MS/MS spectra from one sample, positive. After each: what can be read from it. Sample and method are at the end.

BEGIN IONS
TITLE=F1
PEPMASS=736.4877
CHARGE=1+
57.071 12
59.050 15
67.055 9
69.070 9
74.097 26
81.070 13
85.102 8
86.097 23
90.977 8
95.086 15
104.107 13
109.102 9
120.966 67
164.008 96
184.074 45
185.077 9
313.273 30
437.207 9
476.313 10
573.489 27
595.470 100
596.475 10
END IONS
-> Ion formula C39H72NNaO8P+; adduct and structure open. Likely class: Glycerophospholipids. Retention 3987 s.
Fragment ions: m/z 595.470 C37H64NaO4+ (loss of C2H8NO4P); m/z 573.489 C37H65O4+ (loss of C2H7NNaO4P); m/z 476.313 C22H48NNaO6P+; m/z 437.207 C21H35NaO6P+; m/z 164.008 C2H8NNaO4P+; m/z 109.102 C8H13+; m/z 104.107 C5H14NO+; m/z 95.086 C7H11+; m/z 86.097 C5H12N+; m/z 85.102 C6H13+; m/z 81.070 C6H9+; m/z 74.097 C4H12N+; m/z 69.070 C5H9+; m/z 67.055 C5H7+; m/z 59.050 C3H7O+; m/z 57.071 C4H9+

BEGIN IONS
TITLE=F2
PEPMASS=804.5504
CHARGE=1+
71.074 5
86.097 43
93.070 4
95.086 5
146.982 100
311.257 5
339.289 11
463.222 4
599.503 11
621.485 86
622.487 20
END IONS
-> Likely formula C44H80NO8P ([M+Na]+, ion C44H80NNaO8P+). Likely class: Glycerophospholipids. Retention 3914 s.
Fragment ions: m/z 463.222 C23H37NaO6P+; m/z 339.289 C21H39O3+; m/z 311.257 C17H36NaO3+; m/z 146.982 C2H5NaO4P+; m/z 95.086 C7H11+; m/z 93.070 C7H9+; m/z 86.097 C5H12N+

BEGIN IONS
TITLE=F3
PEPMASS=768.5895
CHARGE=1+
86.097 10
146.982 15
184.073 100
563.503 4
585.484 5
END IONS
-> Ion formula C44H83NO7P+; adduct and structure open. Likely class: Glycerophospholipids. Retention 4024 s.
Fragment ions: m/z 184.073 C5H15NO4P+; m/z 86.097 C5H12N+

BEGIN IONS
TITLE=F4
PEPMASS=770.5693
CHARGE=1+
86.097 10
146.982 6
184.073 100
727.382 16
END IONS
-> Likely formula C43H80NO8P ([M+H]+, ion C43H81NO8P+). Likely class: Glycerophospholipids. Retention 3987 s.
Fragment ions: m/z 184.073 C5H15NO4P+; m/z 86.097 C5H12N+

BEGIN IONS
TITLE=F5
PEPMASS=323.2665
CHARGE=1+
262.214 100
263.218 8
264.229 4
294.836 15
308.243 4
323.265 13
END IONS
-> Unassigned. Retention 4116 s.

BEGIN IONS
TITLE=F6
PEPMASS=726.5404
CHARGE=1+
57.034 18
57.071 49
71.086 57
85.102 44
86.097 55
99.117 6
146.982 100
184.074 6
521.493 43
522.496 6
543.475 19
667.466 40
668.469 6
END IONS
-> Likely formula C39H78NO7P ([M+Na]+, ion C39H78NNaO7P+). Likely class: Glycerophospholipids. Retention 3828 s.
Fragment ions: m/z 543.475 C34H64NaO3+ (loss of C5H14NO4P); m/z 146.982 C2H5NaO4P+; m/z 99.117 C7H15+; m/z 86.097 C5H12N+; m/z 85.102 C6H13+; m/z 71.086 C5H11+; m/z 57.071 C4H9+; m/z 57.034 C3H5O+

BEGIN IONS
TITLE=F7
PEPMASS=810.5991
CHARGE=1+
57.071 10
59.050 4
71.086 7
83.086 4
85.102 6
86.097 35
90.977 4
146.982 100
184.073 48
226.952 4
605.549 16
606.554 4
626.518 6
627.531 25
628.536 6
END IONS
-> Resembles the [M+Na]+ spectrum of PC 34:1 (m/z 782.5670); the precursor differs by +C2H4. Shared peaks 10, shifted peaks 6. Formula C44H86NO8P, [M+Na]+. Most simply C2H4 more (chain two carbons longer, or two methyls), position undetermined. The link is tentative. Retention 4277 s.
Fragment ions: m/z 605.549 C37H74NaO4+; m/z 146.982 C2H5NaO4P+; m/z 86.097 C5H12N+; m/z 83.086 C6H11+; m/z 71.086 C5H11+

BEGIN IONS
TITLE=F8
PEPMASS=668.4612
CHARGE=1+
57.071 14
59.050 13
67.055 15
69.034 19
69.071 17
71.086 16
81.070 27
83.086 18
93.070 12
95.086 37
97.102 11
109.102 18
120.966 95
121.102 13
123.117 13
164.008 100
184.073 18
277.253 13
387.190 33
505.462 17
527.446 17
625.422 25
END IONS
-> Ion formula C35H68NNaO7P+; adduct and structure open. Likely class: Glycerophospholipids. Retention 3848 s.
Fragment ions: m/z 625.422 C33H63NaO7P+ (loss of C2H5N); m/z 527.446 C33H60NaO3+ (loss of C2H8NO4P); m/z 277.253 C19H33O+; m/z 164.008 C2H8NNaO4P+; m/z 123.117 C9H15+; m/z 121.102 C9H13+; m/z 109.102 C8H13+; m/z 97.102 C7H13+; m/z 95.086 C7H11+; m/z 93.070 C7H9+; m/z 83.086 C6H11+; m/z 81.070 C6H9+; m/z 71.086 C5H11+; m/z 69.071 C5H9+; m/z 69.034 C4H5O+; m/z 67.055 C5H7+; m/z 59.050 C3H7O+; m/z 57.071 C4H9+

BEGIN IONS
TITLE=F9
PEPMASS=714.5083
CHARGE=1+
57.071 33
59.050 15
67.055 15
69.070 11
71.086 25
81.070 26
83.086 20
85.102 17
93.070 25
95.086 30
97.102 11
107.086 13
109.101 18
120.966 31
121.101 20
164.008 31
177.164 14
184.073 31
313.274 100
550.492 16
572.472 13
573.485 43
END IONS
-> Ion formula C39H73NO8P+; adduct and structure open. Likely class: Glycerophospholipids. Retention 4051 s.
Fragment ions: m/z 313.274 C19H37O3+; m/z 184.073 C5H15NO4P+; m/z 177.164 C13H21+; m/z 121.101 C9H13+; m/z 109.101 C8H13+; m/z 107.086 C8H11+; m/z 97.102 C7H13+; m/z 95.086 C7H11+; m/z 93.070 C7H9+; m/z 85.102 C6H13+; m/z 83.086 C6H11+; m/z 81.070 C6H9+; m/z 71.086 C5H11+; m/z 69.070 C5H9+; m/z 67.055 C5H7+; m/z 59.050 C3H7O+; m/z 57.071 C4H9+

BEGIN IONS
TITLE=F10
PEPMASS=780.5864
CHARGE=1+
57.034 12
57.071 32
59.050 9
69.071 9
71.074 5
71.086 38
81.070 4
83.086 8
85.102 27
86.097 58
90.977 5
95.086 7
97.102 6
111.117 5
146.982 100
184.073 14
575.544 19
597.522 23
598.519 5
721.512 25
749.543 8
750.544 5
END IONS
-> Formula only (level 4): C43H84NO7P, [M+Na]+. Retention 4177 s.
Fragment ions: m/z 750.544 C41H78NNaO7P+ (loss of C2H6); m/z 598.519 C37H69NNaO3+ (loss of C6H15O4P); m/z 597.522 C38H70NaO3+ (loss of C5H14NO4P); m/z 146.982 C2H5NaO4P+; m/z 111.117 C8H15+; m/z 97.102 C7H13+; m/z 95.086 C7H11+; m/z 86.097 C5H12N+; m/z 85.102 C6H13+; m/z 83.086 C6H11+; m/z 81.070 C6H9+; m/z 71.086 C5H11+; m/z 69.071 C5H9+; m/z 59.050 C3H7O+; m/z 57.071 C4H9+; m/z 57.034 C3H5O+

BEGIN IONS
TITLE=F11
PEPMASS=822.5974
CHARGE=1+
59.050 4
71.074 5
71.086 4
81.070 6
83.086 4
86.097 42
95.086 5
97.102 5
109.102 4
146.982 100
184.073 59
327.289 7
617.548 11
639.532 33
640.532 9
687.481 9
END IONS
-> Likely formula C45H86NO8P ([M+Na]+, ion C45H86NNaO8P+). Likely class: Glycerophospholipids. Retention 4251 s.
Fragment ions: m/z 617.548 C38H74NaO4+; m/z 146.982 C2H5NaO4P+; m/z 109.102 C8H13+; m/z 97.102 C7H13+; m/z 95.086 C7H11+; m/z 86.097 C5H12N+; m/z 83.086 C6H11+; m/z 81.070 C6H9+; m/z 71.086 C5H11+; m/z 59.050 C3H7O+

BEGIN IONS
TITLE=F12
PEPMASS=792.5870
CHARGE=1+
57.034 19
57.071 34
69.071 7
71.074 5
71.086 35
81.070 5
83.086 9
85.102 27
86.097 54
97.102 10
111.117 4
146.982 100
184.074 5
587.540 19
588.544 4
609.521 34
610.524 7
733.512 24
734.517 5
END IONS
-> C44H84NNaO7P+ fits the precursor and fragments; [M+Na]+ of C44H84NO7P. Structure not assigned. Retention 4192 s.
Fragment ions: m/z 146.982 C2H5NaO4P+; m/z 111.117 C8H15+; m/z 97.102 C7H13+; m/z 86.097 C5H12N+; m/z 85.102 C6H13+; m/z 83.086 C6H11+; m/z 81.070 C6H9+; m/z 71.086 C5H11+; m/z 69.071 C5H9+; m/z 57.071 C4H9+; m/z 57.034 C3H5O+

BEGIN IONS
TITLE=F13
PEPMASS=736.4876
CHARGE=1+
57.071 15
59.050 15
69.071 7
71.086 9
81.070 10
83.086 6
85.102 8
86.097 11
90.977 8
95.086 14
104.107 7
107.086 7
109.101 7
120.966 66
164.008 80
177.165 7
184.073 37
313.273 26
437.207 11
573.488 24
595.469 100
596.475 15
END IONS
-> Ion formula C39H72NNaO8P+; adduct and structure open. Likely class: Glycerophospholipids. Retention 4025 s.
Fragment ions: m/z 595.469 C37H64NaO4+ (loss of C2H8NO4P); m/z 437.207 C21H35NaO6P+; m/z 313.273 C19H37O3+; m/z 177.165 C13H21+; m/z 164.008 C2H8NNaO4P+; m/z 109.101 C8H13+; m/z 107.086 C8H11+; m/z 104.107 C5H14NO+; m/z 95.086 C7H11+; m/z 86.097 C5H12N+; m/z 85.102 C6H13+; m/z 83.086 C6H11+; m/z 81.070 C6H9+; m/z 71.086 C5H11+; m/z 69.071 C5H9+; m/z 59.050 C3H7O+; m/z 57.071 C4H9+

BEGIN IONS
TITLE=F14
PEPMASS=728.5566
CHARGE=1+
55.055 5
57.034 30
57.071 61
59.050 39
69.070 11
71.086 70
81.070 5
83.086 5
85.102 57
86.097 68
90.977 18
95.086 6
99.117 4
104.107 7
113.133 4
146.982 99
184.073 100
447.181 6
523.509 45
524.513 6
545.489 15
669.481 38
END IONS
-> Ion formula C39H80NNaO7P+; adduct and structure open. Likely class: Glycerophospholipids. Retention 4099 s.
Fragment ions: m/z 523.509 C34H67O3+; m/z 146.982 C2H5NaO4P+; m/z 113.133 C8H17+; m/z 104.107 C5H14NO+; m/z 99.117 C7H15+; m/z 95.086 C7H11+; m/z 86.097 C5H12N+; m/z 85.102 C6H13+; m/z 83.086 C6H11+; m/z 81.070 C6H9+; m/z 71.086 C5H11+; m/z 69.070 C5H9+; m/z 59.050 C3H7O+; m/z 57.071 C4H9+; m/z 57.034 C3H5O+; m/z 55.055 C4H7+

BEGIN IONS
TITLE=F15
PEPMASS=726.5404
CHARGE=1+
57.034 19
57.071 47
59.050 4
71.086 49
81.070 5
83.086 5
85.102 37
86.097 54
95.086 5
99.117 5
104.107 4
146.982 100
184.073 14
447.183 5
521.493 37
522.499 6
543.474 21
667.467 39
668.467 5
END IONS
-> Likely formula C39H78NO7P ([M+Na]+, ion C39H78NNaO7P+). Likely class: Glycerophospholipids. Retention 3852 s.
Fragment ions: m/z 667.467 C36H69NaO7P+ (loss of C3H9N); m/z 146.982 C2H5NaO4P+; m/z 104.107 C5H14NO+; m/z 99.117 C7H15+; m/z 95.086 C7H11+; m/z 86.097 C5H12N+; m/z 85.102 C6H13+; m/z 83.086 C6H11+; m/z 81.070 C6H9+; m/z 71.086 C5H11+; m/z 59.050 C3H7O+; m/z 57.071 C4H9+; m/z 57.034 C3H5O+

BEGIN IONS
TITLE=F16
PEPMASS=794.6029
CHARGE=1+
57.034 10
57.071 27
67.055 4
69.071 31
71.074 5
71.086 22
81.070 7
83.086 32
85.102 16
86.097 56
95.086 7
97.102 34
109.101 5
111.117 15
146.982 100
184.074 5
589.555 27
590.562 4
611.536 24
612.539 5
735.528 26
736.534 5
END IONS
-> Formula only (level 4): C44H86NO7P, [M+Na]+. Retention 4254 s.
Fragment ions: m/z 146.982 C2H5NaO4P+; m/z 111.117 C8H15+; m/z 109.101 C8H13+; m/z 97.102 C7H13+; m/z 95.086 C7H11+; m/z 86.097 C5H12N+; m/z 85.102 C6H13+; m/z 83.086 C6H11+; m/z 81.070 C6H9+; m/z 71.086 C5H11+; m/z 69.071 C5H9+; m/z 67.055 C5H7+; m/z 57.071 C4H9+; m/z 57.034 C3H5O+

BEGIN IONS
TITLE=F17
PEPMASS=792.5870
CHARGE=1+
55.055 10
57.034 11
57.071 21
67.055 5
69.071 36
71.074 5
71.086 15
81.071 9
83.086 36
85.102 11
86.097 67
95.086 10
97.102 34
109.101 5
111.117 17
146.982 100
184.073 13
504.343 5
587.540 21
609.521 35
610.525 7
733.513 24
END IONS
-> Ion C44H84NNaO7P+; neutral C44H84NO7P, RDBE 4; structure open. Retention 4159 s.
Fragment ions: m/z 504.343 C24H52NNaO6P+; m/z 146.982 C2H5NaO4P+; m/z 111.117 C8H15+; m/z 109.101 C8H13+; m/z 97.102 C7H13+; m/z 95.086 C7H11+; m/z 86.097 C5H12N+; m/z 85.102 C6H13+; m/z 83.086 C6H11+; m/z 81.071 C6H9+; m/z 71.086 C5H11+; m/z 69.071 C5H9+; m/z 67.055 C5H7+; m/z 57.071 C4H9+; m/z 57.034 C3H5O+; m/z 55.055 C4H7+

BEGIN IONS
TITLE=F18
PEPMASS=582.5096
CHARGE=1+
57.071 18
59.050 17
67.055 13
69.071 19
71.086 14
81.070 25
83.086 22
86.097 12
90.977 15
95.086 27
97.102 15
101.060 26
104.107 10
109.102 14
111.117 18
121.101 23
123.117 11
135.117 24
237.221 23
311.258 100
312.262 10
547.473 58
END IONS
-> Ion formula C35H68NO5+; adduct and structure open. Likely class: Glycerolipids. Retention 4021 s.
Fragment ions: m/z 547.473 C35H63O4+ (loss of H2O + NH3); m/z 311.258 C19H35O3+; m/z 237.221 C16H29O+; m/z 135.117 C10H15+; m/z 123.117 C9H15+; m/z 121.101 C9H13+; m/z 111.117 C8H15+; m/z 109.102 C8H13+; m/z 101.060 C5H9O2+; m/z 97.102 C7H13+; m/z 95.086 C7H11+; m/z 83.086 C6H11+; m/z 81.070 C6H9+; m/z 71.086 C5H11+; m/z 69.071 C5H9+; m/z 67.055 C5H7+; m/z 59.050 C3H7O+; m/z 57.071 C4H9+

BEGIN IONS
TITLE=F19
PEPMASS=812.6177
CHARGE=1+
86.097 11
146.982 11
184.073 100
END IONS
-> [M+H]+ of PC 38:3, C46H86NO8P. Retention 4269 s.
Fragment ions: m/z 184.073 C5H15NO4P+; m/z 86.097 C5H12N+

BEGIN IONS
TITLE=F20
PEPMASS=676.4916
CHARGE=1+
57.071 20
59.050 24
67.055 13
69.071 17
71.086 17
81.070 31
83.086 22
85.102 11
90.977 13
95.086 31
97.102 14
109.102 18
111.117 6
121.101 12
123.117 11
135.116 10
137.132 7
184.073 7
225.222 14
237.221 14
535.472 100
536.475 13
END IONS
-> Ion formula C36H71NO8P+; adduct and structure open. Likely class: Glycerophospholipids. Retention 3805 s.
Fragment ions: m/z 535.472 C34H63O4+ (loss of C2H8NO4P); m/z 237.221 C16H29O+; m/z 225.222 C15H29O+; m/z 184.073 C5H15NO4P+; m/z 137.132 C10H17+; m/z 135.116 C10H15+; m/z 123.117 C9H15+; m/z 121.101 C9H13+; m/z 111.117 C8H15+; m/z 109.102 C8H13+; m/z 97.102 C7H13+; m/z 95.086 C7H11+; m/z 85.102 C6H13+; m/z 83.086 C6H11+; m/z 81.070 C6H9+; m/z 71.086 C5H11+; m/z 69.071 C5H9+; m/z 67.055 C5H7+; m/z 59.050 C3H7O+; m/z 57.071 C4H9+

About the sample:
Source: Bathymodiolus gladius
MS platform: Q Exactive
Preparation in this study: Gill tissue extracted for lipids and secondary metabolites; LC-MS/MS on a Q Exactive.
Material: gill tissue
Dataset: Bathymodiolus comp
